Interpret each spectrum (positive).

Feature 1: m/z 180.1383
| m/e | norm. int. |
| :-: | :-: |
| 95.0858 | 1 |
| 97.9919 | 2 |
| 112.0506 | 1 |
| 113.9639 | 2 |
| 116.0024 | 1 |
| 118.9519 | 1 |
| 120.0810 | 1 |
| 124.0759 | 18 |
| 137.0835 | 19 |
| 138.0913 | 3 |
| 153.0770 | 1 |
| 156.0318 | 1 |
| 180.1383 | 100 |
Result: The ion is C11H18NO+. Confidence 1.00. Elutes at 522 s.
Peaks: 180.1383: C11H18NO+ precursor | 138.0913: C8H12NO+ (C3H6 lost) | 137.0835: C8H11NO+• | 124.0759: C7H10NO+ (C4H8 lost) | 120.0810: C8H10N+ (C3H8O lost) | 95.0858: C7H11+ (C4H7NO lost)

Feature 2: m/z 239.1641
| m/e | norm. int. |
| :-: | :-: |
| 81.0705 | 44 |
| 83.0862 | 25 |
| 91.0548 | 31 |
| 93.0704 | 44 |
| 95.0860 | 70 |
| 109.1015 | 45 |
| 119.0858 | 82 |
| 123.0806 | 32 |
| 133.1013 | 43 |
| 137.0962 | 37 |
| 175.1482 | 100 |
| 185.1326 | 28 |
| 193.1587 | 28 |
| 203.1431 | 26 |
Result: The ion is C14H23O3+. Confidence 1.00. Elutes at 517 s.
Peaks: 203.1431: C14H19O+ (2 H2O lost) | 193.1587: C13H21O+ (CH2O2 lost) | 185.1326: C14H17+ (3 H2O lost) | 175.1482: C13H19+ (CH2O2 + H2O lost) | 137.0962: C9H13O+ | 123.0806: C8H11O+ | 119.0858: C9H11+ | 109.1015: C8H13+ | 95.0860: C7H11+ | 93.0704: C7H9+ | 91.0548: C7H7+ | 83.0862: C6H11+ | 81.0705: C6H9+

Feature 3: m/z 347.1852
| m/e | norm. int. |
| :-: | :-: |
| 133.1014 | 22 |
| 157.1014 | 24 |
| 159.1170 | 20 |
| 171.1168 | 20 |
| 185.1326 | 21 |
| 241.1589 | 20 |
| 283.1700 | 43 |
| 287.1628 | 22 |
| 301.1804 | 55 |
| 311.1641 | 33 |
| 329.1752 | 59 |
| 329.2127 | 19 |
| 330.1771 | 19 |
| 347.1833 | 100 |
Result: Not annotated. Elutes at 534 s.

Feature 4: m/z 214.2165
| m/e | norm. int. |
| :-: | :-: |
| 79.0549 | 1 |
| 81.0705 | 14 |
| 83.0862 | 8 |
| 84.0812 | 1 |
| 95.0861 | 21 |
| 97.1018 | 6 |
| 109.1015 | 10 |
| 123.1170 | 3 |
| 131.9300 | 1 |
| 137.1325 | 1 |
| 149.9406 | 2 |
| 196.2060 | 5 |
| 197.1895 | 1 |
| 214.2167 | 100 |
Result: C13H28NO+; most likely C13H27NO as [M+H]+. No structure assigned. Confidence 0.98. Elutes at 529 s.
Peaks: 214.2167: C13H28NO+ precursor | 196.2060: C13H26N+ (H2O lost) | 137.1325: C10H17+ (C3H11NO lost) | 109.1015: C8H13+ | 97.1018: C7H13+ | 95.0861: C7H11+ | 83.0862: C6H11+ | 81.0705: C6H9+ | 79.0549: C6H7+
Possible structures for C13H27NO [M+H]+ (probability): 2-aminotridec-4-en-1-ol, CCCCCCCCC=CCC(N)CO, p=0.23 | 13-aminotridecan-2-one, CC(=O)CCCCCCCCCCCN, p=0.13 | 11-(oxiran-2-yl)undecan-1-amine, NCCCCCCCCCCCC1CO1, p=0.08 | none of these, p=0.56

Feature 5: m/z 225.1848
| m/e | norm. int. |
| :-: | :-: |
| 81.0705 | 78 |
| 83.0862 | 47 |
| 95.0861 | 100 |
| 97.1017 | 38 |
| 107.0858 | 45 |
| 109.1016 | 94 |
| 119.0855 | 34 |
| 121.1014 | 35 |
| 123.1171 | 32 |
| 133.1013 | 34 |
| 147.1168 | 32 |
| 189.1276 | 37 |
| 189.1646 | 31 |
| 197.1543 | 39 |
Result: The ion is C14H25O2+. Confidence 1.00. Elutes at 579 s.
Peaks: 197.1543: C12H21O2+ (C2H4 lost) | 189.1646: C14H21+ (2 H2O lost) | 147.1168: C11H15+ (C3H10O2 lost) | 123.1171: C9H15+ | 121.1014: C9H13+ | 119.0855: C9H11+ | 109.1016: C8H13+ | 107.0858: C8H11+ | 97.1017: C7H13+ | 95.0861: C7H11+ | 83.0862: C6H11+ | 81.0705: C6H9+

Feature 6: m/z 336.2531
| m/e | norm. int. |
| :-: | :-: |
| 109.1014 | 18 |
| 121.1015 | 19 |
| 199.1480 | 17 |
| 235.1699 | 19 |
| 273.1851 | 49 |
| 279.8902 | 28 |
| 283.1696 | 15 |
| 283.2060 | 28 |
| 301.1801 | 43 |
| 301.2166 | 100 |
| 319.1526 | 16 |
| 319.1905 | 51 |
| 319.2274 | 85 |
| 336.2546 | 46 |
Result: C20H34NO3+; most likely C20H30O3 as [M+NH4]+. No structure assigned. Confidence 0.97. Elutes at 582 s.
Peaks: 336.2546: C20H34NO3+ precursor | 319.2274: C20H31O3+ (NH3 lost) | 301.2166: C20H29O2+ (H2O + NH3 lost) | 283.2060: C20H27O+ (2 H2O + NH3 lost) | 273.1851: C18H25O2+ (C2H9NO lost) | 235.1699: C15H23O2+ | 121.1015: C9H13+ | 109.1014: C8H13+

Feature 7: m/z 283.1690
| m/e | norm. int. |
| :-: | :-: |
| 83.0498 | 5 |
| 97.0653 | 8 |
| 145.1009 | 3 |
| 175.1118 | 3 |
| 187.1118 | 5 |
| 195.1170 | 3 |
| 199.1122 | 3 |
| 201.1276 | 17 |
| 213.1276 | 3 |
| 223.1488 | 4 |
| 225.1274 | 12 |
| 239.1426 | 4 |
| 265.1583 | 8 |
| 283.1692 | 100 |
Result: The ion is C19H23O2+. Confidence 1.00. Elutes at 535 s.
Peaks: 283.1692: C19H23O2+ precursor | 225.1274: C16H17O+ (C3H6O lost) | 223.1488: C17H19+ (C2H4O2 lost) | 213.1276: C15H17O+ (C4H6O lost) | 201.1276: C14H17O+ (C5H6O lost) | 199.1122: C14H15O+ (C5H8O lost) | 195.1170: C15H15+ (C4H8O2 lost) | 187.1118: C13H15O+ (C6H8O lost) | 175.1118: C12H15O+ | 97.0653: C6H9O+ | 83.0498: C5H7O+

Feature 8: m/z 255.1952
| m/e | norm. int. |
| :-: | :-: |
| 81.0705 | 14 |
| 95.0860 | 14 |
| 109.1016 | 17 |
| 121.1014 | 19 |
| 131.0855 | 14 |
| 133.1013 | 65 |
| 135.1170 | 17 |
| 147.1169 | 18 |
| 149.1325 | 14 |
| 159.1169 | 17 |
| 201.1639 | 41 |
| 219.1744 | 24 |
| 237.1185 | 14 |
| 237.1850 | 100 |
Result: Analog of FA 18:2;O; mass difference -42.0470, -C3H6. So [M+H]+ of C15H26O3. The scaffold is a hypothesis. Elutes at 587 s.
Peaks: 237.1850: C15H25O2+ (H2O lost) | 219.1744: C15H23O+ (2 H2O lost) | 201.1639: C15H21+ (3 H2O lost) | 149.1325: C11H17+ | 135.1170: C10H15+ | 131.0855: C10H11+ | 121.1014: C9H13+ | 109.1016: C8H13+ | 95.0860: C7H11+ | 81.0705: C6H9+

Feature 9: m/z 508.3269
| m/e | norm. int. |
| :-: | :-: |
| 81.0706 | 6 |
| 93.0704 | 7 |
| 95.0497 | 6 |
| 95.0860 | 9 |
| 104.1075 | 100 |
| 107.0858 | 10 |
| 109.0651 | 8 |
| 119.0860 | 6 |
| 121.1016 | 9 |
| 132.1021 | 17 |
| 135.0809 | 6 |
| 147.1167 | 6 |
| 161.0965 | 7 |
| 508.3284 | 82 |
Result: The ion is C28H46NO7+. Confidence 0.91. Elutes at 574 s.
Peaks: 508.3284: C28H46NO7+ precursor | 161.0965: C11H13O+ | 147.1167: C11H15+ | 135.0809: C9H11O+ | 132.1021: C6H14NO2+ | 121.1016: C9H13+ | 119.0860: C9H11+ | 109.0651: C7H9O+ | 107.0858: C8H11+ | 104.1075: C5H14NO+ | 95.0860: C7H11+ | 95.0497: C6H7O+ | 93.0704: C7H9+ | 81.0706: C6H9+

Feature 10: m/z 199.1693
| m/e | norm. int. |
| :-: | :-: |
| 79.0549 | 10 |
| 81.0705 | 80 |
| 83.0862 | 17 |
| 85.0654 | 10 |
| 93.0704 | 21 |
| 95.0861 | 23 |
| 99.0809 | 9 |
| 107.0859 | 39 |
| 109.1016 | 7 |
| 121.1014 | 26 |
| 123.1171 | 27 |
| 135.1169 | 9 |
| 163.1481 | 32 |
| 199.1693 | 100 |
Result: The ion is C12H23O2+. Confidence 1.00. Elutes at 521 s.
Peaks: 199.1693: C12H23O2+ precursor | 163.1481: C12H19+ (2 H2O lost) | 135.1169: C10H15+ (C2H8O2 lost) | 123.1171: C9H15+ (C3H8O2 lost) | 121.1014: C9H13+ (C3H10O2 lost) | 109.1016: C8H13+ (C4H10O2 lost) | 107.0859: C8H11+ (C4H12O2 lost) | 99.0809: C6H11O+ | 95.0861: C7H11+ | 93.0704: C7H9+ | 85.0654: C5H9O+ | 83.0862: C6H11+ | 81.0705: C6H9+ | 79.0549: C6H7+

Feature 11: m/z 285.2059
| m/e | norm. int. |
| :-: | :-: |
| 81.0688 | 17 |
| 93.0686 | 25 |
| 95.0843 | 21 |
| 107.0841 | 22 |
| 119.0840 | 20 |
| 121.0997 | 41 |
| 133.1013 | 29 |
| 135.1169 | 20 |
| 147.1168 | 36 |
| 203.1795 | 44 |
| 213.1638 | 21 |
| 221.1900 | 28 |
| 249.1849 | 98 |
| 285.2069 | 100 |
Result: The ion is C16H29O4+. Confidence 1.00. Elutes at 584 s.
Peaks: 285.2069: C16H29O4+ precursor | 249.1849: C16H25O2+ (2 H2O lost) | 221.1900: C15H25O+ (CH2O2 + H2O lost) | 213.1638: C16H21+ (H8O4 lost) | 203.1795: C15H23+ (CH6O4 lost) | 147.1168: C11H15+ | 135.1169: C10H15+

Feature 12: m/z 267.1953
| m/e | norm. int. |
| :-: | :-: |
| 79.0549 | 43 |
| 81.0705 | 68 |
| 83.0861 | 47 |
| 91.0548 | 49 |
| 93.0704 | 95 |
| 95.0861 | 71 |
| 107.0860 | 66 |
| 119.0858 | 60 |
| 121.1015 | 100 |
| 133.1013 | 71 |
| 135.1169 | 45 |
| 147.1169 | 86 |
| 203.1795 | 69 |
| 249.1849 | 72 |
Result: The ion is C16H27O3+. Confidence 1.00. Elutes at 584 s.
Peaks: 249.1849: C16H25O2+ (H2O lost) | 203.1795: C15H23+ (CH2O2 + H2O lost) | 147.1169: C11H15+ | 135.1169: C10H15+ | 121.1015: C9H13+ | 119.0858: C9H11+ | 107.0860: C8H11+ | 95.0861: C7H11+ | 93.0704: C7H9+ | 91.0548: C7H7+ | 83.0861: C6H11+ | 81.0705: C6H9+ | 79.0549: C6H7+

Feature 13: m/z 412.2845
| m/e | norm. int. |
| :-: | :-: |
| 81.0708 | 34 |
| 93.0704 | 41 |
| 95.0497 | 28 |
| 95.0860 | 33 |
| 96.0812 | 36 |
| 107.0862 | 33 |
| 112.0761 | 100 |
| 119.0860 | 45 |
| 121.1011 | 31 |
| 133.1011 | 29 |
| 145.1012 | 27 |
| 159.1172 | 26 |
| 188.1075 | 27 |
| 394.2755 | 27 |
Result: The ion is C26H38NO3+. Confidence 0.99. Elutes at 573 s.
Peaks: 394.2755: C26H36NO2+ (H2O lost) | 188.1075: C12H14NO+ | 121.1011: C9H13+ | 119.0860: C9H11+ | 112.0761: C6H10NO+ | 107.0862: C8H11+ | 96.0812: C6H10N+ | 95.0860: C7H11+ | 95.0497: C6H7O+ | 93.0704: C7H9+ | 81.0708: C6H9+

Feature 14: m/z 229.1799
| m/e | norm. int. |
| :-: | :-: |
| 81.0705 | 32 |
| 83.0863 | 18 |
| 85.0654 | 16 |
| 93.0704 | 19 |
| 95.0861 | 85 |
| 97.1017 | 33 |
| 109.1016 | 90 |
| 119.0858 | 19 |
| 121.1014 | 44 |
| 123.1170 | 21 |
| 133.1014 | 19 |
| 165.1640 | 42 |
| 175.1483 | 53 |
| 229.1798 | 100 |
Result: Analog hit: Brassylic acid | O=C(O)CCCCCCCCCCCC(=O)O | [M+H-H2O]+ | delta +2.0157 | +H2. That gives C13H25O3+. Likely change: two more hydrogens (a reduced form). The scaffold is a hypothesis. Elutes at 554 s.
Peaks: 229.1798: C13H25O3+ precursor | 175.1483: C13H19+ (3 H2O lost) | 165.1640: C12H21+ (CH2O2 + H2O lost) | 123.1170: C9H15+ | 121.1014: C9H13+ | 119.0858: C9H11+ | 109.1016: C8H13+ | 97.1017: C7H13+ | 95.0861: C7H11+ | 93.0704: C7H9+ | 85.0654: C5H9O+ | 83.0863: C6H11+ | 81.0705: C6H9+

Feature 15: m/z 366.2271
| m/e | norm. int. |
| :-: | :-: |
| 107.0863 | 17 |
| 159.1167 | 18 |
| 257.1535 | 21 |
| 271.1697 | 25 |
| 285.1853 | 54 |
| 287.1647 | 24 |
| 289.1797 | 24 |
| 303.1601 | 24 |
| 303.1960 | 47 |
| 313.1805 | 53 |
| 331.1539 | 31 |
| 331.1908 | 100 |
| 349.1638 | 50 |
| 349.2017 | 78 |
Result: C20H32NO5+; most likely C20H28O5 as [M+NH4]+. No structure assigned. Confidence 0.97. Elutes at 530 s.
Peaks: 349.2017: C20H29O5+ (NH3 lost) | 331.1908: C20H27O4+ (H2O + NH3 lost) | 313.1805: C20H25O3+ (2 H2O + NH3 lost) | 303.1960: C19H27O3+ (CH5NO2 lost) | 303.1601: C18H23O4+ (C2H9NO lost) | 287.1647: C18H23O3+ (C2H9NO2 lost) | 285.1853: C19H25O2+ (CH7NO3 lost) | 271.1697: C18H23O2+ (C2H9NO3 lost) | 107.0863: C8H11+

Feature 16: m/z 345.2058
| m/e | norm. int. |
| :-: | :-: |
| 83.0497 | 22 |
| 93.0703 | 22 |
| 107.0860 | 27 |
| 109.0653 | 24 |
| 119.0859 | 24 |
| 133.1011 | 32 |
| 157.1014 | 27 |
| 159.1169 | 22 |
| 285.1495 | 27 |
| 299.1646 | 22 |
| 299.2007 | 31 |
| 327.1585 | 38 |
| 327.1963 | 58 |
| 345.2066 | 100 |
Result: The ion is C21H29O4+. Confidence 0.99. Elutes at 568 s.
Peaks: 345.2066: C21H29O4+ precursor | 327.1963: C21H27O3+ (H2O lost) | 299.2007: C20H27O2+ (CH2O2 lost) | 299.1646: C19H23O3+ (C2H6O lost) | 285.1495: C18H21O3+ (C3H8O lost) | 119.0859: C9H11+ | 109.0653: C7H9O+ | 107.0860: C8H11+ | 93.0703: C7H9+ | 83.0497: C5H7O+
Possible structures (probability): CC1=CC2C(O)C(C)CC2C2OC(=O)OC3CC(C)(C)C(CC1=O)C32C as [M+H-H2O]+, p=0.06 | 17,21-dihydroxy-5beta-pregnane-3,11,20-trione, CC12CCC(=O)CC1CCC1C2C(=O)CC2(C)C1CCC2(O)C(=O)CO as [M+H-H2O]+, p=0.04 | CC1=C2C(O)C(=O)OC3CC4C(C)(C)C(=O)C=CC4(C)C(CC1)C23C as [M+H]+, p=0.04 | CC(C)C12C=C3C(O)CC4C5(C)CCC(OC(=O)C5)C4(C)C3(CC1)OO2 as [M+H-H2O]+, p=0.04 | none of these, p=0.82

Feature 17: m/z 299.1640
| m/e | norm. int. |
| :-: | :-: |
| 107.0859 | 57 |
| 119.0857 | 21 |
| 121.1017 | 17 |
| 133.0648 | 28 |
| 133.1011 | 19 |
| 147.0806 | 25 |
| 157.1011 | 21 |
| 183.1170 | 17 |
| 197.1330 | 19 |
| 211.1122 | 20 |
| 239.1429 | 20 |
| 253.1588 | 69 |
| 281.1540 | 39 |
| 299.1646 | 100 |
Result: The ion is C19H23O3+. Confidence 1.00. Elutes at 567 s.
Peaks: 299.1646: C19H23O3+ precursor | 281.1540: C19H21O2+ (H2O lost) | 253.1588: C18H21O+ (CH2O2 lost) | 239.1429: C17H19O+ (C2H4O2 lost) | 211.1122: C15H15O+ (C4H8O2 lost) | 197.1330: C15H17+ | 183.1170: C14H15+ | 147.0806: C10H11O+ | 133.0648: C9H9O+ | 121.1017: C9H13+ | 119.0857: C9H11+ | 107.0859: C8H11+

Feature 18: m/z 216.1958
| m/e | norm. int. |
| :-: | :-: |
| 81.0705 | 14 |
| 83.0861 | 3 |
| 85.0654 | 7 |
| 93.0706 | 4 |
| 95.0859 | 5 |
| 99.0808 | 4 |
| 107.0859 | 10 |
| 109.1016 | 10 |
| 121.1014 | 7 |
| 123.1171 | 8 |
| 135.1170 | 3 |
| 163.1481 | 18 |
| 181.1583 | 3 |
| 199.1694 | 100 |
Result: C12H26NO2+; most likely C12H22O2 as [M+NH4]+. No structure assigned. Class: Organooxygen compounds. Confidence 0.95. Elutes at 531 s.
Peaks: 199.1694: C12H23O2+ (NH3 lost) | 163.1481: C12H19+ (2 H2O + NH3 lost) | 123.1171: C9H15+ (C3H11NO2 lost) | 121.1014: C9H13+ (C3H13NO2 lost) | 109.1016: C8H13+ | 107.0859: C8H11+ | 99.0808: C6H11O+ | 95.0859: C7H11+ | 93.0706: C7H9+ | 85.0654: C5H9O+ | 81.0705: C6H9+

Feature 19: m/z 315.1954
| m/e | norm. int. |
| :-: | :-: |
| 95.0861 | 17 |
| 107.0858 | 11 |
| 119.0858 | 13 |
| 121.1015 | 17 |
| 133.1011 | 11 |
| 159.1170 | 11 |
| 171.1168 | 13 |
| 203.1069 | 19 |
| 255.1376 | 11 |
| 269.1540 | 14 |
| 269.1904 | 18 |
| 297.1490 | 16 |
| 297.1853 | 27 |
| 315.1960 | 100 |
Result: Level 3: related to the [M+H-2H2O]+ ion of 7-hydroxy-10-(hydroxymethyl)-4,8,11,15-tetramethylbicyclo[11.2.0]pentadeca-4,8,14-trien-6-one, CC1=CC(=O)C(O)C(C)=CC(CO)C(C)CC2C=C(C)C2CC1, with +O2 (+31.9898 Da). Ion formula C20H27O3+. The formula is firmer than the structure. Elutes at 579 s.
Peaks: 315.1960: C20H27O3+ precursor | 297.1853: C20H25O2+ (H2O lost) | 269.1540: C18H21O2+ (C2H6O lost) | 203.1069: C13H15O2+ | 171.1168: C13H15+ | 121.1015: C9H13+ | 119.0858: C9H11+ | 107.0858: C8H11+ | 95.0861: C7H11+

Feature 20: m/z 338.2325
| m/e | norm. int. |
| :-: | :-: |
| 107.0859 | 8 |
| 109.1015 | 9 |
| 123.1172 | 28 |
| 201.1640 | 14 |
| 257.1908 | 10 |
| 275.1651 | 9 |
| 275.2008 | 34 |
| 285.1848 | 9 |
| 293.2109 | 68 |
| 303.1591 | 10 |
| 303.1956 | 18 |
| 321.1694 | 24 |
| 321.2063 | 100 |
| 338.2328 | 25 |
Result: C19H32NO4+; most likely C19H28O4 as [M+NH4]+. No structure assigned. Confidence 0.97. Elutes at 560 s.
Peaks: 338.2328: C19H32NO4+ precursor | 321.2063: C19H29O4+ (NH3 lost) | 275.2008: C18H27O2+ (CH5NO2 lost) | 275.1651: C17H23O3+ (C2H9NO lost) | 257.1908: C18H25O+ (CH7NO3 lost) | 201.1640: C15H21+ | 123.1172: C9H15+ | 109.1015: C8H13+ | 107.0859: C8H11+

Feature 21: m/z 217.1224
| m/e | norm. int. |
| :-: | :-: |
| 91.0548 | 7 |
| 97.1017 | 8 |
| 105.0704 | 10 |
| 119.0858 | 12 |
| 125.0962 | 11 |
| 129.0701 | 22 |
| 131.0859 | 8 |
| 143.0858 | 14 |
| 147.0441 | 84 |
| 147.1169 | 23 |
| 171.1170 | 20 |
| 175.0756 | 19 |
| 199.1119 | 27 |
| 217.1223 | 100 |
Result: The ion is C14H17O2+. Confidence 1.00. Elutes at 552 s.
Peaks: 217.1223: C14H17O2+ precursor | 199.1119: C14H15O+ (H2O lost) | 175.0756: C11H11O2+ (C3H6 lost) | 171.1170: C13H15+ (CH2O2 lost) | 147.1169: C11H15+ (C3H2O2 lost) | 147.0441: C9H7O2+ (C5H10 lost) | 143.0858: C11H11+ (C3H6O2 lost) | 131.0859: C10H11+ (C4H6O2 lost) | 129.0701: C10H9+ (C4H8O2 lost) | 125.0962: C8H13O+ (C6H4O lost) | 119.0858: C9H11+ (C5H6O2 lost) | 105.0704: C8H9+ | 97.1017: C7H13+ | 91.0548: C7H7+

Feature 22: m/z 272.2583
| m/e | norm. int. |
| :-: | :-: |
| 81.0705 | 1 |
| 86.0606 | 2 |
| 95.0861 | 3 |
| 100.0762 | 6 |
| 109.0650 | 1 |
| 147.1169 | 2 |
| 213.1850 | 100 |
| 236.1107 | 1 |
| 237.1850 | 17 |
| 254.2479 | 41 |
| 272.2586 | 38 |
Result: The ion is C16H34NO2+. Confidence 1.00. Elutes at 542 s.
Peaks: 272.2586: C16H34NO2+ precursor | 254.2479: C16H32NO+ (H2O lost) | 213.1850: C13H25O2+ (C3H9N lost) | 100.0762: C5H10NO+

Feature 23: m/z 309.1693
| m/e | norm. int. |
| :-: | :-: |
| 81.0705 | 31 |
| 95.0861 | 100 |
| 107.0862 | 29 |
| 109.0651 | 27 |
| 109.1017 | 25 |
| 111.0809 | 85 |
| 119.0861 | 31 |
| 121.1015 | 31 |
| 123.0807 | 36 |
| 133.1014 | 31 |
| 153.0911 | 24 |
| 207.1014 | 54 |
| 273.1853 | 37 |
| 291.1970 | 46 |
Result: The ion is C17H25O5+. Confidence 0.97. Elutes at 586 s.
Peaks: 207.1014: C12H15O3+ | 153.0911: C9H13O2+ | 123.0807: C8H11O+ | 121.1015: C9H13+ | 119.0861: C9H11+ | 111.0809: C7H11O+ | 109.1017: C8H13+ | 109.0651: C7H9O+ | 107.0862: C8H11+ | 95.0861: C7H11+ | 81.0705: C6H9+

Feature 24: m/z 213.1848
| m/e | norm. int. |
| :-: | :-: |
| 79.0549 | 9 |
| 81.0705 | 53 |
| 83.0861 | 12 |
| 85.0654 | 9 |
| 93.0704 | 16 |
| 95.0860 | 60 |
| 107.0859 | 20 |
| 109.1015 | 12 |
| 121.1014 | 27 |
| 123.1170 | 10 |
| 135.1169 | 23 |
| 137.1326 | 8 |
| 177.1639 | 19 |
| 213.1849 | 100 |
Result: C13H25O2+; most likely C13H24O2 as [M+H]+. No structure assigned. Confidence 0.90. Elutes at 576 s.
Peaks: 213.1849: C13H25O2+ precursor | 177.1639: C13H21+ (2 H2O lost) | 137.1326: C10H17+ (C3H8O2 lost) | 135.1169: C10H15+ (C3H10O2 lost) | 123.1170: C9H15+ (C4H10O2 lost) | 109.1015: C8H13+ | 107.0859: C8H11+ | 95.0860: C7H11+ | 93.0704: C7H9+ | 85.0654: C5H9O+ | 83.0861: C6H11+ | 81.0705: C6H9+ | 79.0549: C6H7+

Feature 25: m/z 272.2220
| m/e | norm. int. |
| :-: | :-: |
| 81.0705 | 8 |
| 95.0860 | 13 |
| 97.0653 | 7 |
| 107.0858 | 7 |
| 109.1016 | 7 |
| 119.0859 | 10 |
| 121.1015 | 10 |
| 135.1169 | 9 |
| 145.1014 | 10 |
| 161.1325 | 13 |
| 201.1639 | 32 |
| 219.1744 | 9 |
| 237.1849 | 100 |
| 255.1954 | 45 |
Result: C15H30NO3+; most likely C15H26O3 as [M+NH4]+. No structure assigned. Confidence 0.98. Elutes at 581 s.
Peaks: 255.1954: C15H27O3+ (NH3 lost) | 237.1849: C15H25O2+ (H2O + NH3 lost) | 219.1744: C15H23O+ (2 H2O + NH3 lost) | 201.1639: C15H21+ (H9NO3 lost) | 161.1325: C12H17+ | 135.1169: C10H15+ | 121.1015: C9H13+ | 119.0859: C9H11+ | 109.1016: C8H13+ | 107.0858: C8H11+ | 97.0653: C6H9O+ | 95.0860: C7H11+ | 81.0705: C6H9+

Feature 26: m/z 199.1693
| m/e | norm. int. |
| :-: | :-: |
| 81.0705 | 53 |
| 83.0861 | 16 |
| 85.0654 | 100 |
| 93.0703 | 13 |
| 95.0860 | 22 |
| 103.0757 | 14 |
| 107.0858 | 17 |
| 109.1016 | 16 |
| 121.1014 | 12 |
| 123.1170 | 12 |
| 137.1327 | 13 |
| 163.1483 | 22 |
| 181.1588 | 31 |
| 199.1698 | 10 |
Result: The ion is C12H23O2+. Confidence 1.00. Elutes at 543 s.
Peaks: 199.1698: C12H23O2+ precursor | 181.1588: C12H21O+ (H2O lost) | 163.1483: C12H19+ (2 H2O lost) | 137.1327: C10H17+ (C2H6O2 lost) | 123.1170: C9H15+ (C3H8O2 lost) | 121.1014: C9H13+ (C3H10O2 lost) | 109.1016: C8H13+ (C4H10O2 lost) | 107.0858: C8H11+ (C4H12O2 lost) | 103.0757: C5H11O2+ (C7H12 lost) | 95.0860: C7H11+ | 93.0703: C7H9+ | 85.0654: C5H9O+ | 83.0861: C6H11+ | 81.0705: C6H9+

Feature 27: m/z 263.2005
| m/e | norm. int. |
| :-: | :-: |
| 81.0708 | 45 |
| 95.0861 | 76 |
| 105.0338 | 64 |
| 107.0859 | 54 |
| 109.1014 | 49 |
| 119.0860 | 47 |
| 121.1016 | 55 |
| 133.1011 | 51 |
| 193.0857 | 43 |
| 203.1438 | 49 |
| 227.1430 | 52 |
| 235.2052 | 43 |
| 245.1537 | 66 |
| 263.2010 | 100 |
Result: The ion is C17H27O2+. Confidence 1.00. Elutes at 592 s.
Peaks: 263.2010: C17H27O2+ precursor | 203.1438: C14H19O+ (C3H8O lost) | 121.1016: C9H13+ | 119.0860: C9H11+ | 109.1014: C8H13+ | 107.0859: C8H11+ | 105.0338: C7H5O+ | 95.0861: C7H11+ | 81.0708: C6H9+

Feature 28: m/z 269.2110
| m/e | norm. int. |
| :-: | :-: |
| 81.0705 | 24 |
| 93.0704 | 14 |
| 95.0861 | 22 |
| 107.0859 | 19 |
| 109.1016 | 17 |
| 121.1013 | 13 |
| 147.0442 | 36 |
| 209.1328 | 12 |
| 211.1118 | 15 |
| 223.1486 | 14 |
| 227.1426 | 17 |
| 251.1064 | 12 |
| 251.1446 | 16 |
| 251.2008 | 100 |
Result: The ion is C16H29O3+. Confidence 0.98. Elutes at 571 s.
Peaks: 251.2008: C16H27O2+ (H2O lost) | 121.1013: C9H13+ | 109.1016: C8H13+ | 107.0859: C8H11+ | 95.0861: C7H11+ | 93.0704: C7H9+ | 81.0705: C6H9+

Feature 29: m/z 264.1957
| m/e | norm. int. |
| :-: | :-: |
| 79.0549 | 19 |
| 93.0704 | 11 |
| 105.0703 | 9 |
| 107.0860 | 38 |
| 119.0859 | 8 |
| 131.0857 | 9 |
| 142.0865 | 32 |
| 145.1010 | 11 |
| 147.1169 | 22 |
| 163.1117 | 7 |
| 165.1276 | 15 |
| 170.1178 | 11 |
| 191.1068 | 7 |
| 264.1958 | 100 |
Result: The ion is C16H26NO2+. Confidence 1.00. Elutes at 584 s.
Peaks: 264.1958: C16H26NO2+ precursor | 191.1068: C12H15O2+ (C4H11N lost) | 170.1178: C9H16NO2+ (C7H10 lost) | 165.1276: C11H17O+ (C5H9NO lost) | 163.1117: C11H15O+ | 147.1169: C11H15+ | 142.0865: C7H12NO2+ | 131.0857: C10H11+ | 119.0859: C9H11+ | 107.0860: C8H11+ | 105.0703: C8H9+ | 93.0704: C7H9+ | 79.0549: C6H7+

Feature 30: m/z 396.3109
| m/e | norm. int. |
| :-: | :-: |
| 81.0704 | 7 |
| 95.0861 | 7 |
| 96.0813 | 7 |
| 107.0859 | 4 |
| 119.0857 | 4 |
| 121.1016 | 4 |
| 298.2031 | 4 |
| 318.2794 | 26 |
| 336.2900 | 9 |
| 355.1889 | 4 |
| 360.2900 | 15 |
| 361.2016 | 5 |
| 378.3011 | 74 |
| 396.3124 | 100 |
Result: The ion is C23H42NO4+. Confidence 1.00. Elutes at 580 s.
Peaks: 396.3124: C23H42NO4+ precursor | 378.3011: C23H40NO3+ (H2O lost) | 360.2900: C23H38NO2+ (2 H2O lost) | 336.2900: C21H38NO2+ (C2H4O2 lost) | 318.2794: C21H36NO+ (C2H6O3 lost) | 298.2031: C16H28NO4+ (C7H14 lost) | 121.1016: C9H13+ | 119.0857: C9H11+ | 107.0859: C8H11+ | 96.0813: C6H10N+ | 95.0861: C7H11+ | 81.0704: C6H9+

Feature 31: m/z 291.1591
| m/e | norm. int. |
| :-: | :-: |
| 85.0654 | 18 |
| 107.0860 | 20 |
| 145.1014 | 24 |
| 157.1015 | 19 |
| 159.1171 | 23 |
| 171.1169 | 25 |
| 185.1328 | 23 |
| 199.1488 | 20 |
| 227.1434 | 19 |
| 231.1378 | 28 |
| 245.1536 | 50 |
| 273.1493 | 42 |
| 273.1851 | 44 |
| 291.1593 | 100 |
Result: The ion is C17H23O4+. Confidence 0.99. Elutes at 523 s.
Peaks: 291.1593: C17H23O4+ precursor | 273.1493: C17H21O3+ (H2O lost) | 245.1536: C16H21O2+ (CH2O2 lost) | 231.1378: C15H19O2+ (C2H4O2 lost) | 227.1434: C16H19O+ (CH2O2 + H2O lost) | 199.1488: C15H19+ (C2H4O4 lost) | 185.1328: C14H17+ | 171.1169: C13H15+ | 107.0860: C8H11+ | 85.0654: C5H9O+

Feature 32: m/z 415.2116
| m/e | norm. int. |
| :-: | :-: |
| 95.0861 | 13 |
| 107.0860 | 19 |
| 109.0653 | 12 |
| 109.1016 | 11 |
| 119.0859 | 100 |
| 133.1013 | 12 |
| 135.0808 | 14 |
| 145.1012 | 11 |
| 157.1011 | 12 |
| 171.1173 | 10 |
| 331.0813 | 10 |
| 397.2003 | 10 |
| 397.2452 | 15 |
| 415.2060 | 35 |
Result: The ion is C24H31O6+. Confidence 0.99. Elutes at 580 s.
Peaks: 171.1173: C13H15+ | 135.0808: C9H11O+ | 119.0859: C9H11+ | 109.1016: C8H13+ | 109.0653: C7H9O+ | 107.0860: C8H11+ | 95.0861: C7H11+

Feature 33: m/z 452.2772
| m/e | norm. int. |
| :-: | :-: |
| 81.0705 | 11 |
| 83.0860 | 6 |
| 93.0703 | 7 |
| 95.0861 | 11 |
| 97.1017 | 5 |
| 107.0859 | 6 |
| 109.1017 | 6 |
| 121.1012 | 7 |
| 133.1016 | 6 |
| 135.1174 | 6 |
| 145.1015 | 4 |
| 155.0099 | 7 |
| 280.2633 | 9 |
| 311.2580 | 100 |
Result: lysophosphatidylethanolamine; LPE 16:1; C21H42NO7P; [M+H]+. Elutes at 590 s.
Peaks: 135.1174: C10H15+ | 121.1012: C9H13+ | 109.1017: C8H13+ | 107.0859: C8H11+ | 97.1017: C7H13+ | 95.0861: C7H11+ | 93.0703: C7H9+ | 83.0860: C6H11+ | 81.0705: C6H9+

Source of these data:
Source given for the study: environmental samples
MS platform: Q Exactive
Preparation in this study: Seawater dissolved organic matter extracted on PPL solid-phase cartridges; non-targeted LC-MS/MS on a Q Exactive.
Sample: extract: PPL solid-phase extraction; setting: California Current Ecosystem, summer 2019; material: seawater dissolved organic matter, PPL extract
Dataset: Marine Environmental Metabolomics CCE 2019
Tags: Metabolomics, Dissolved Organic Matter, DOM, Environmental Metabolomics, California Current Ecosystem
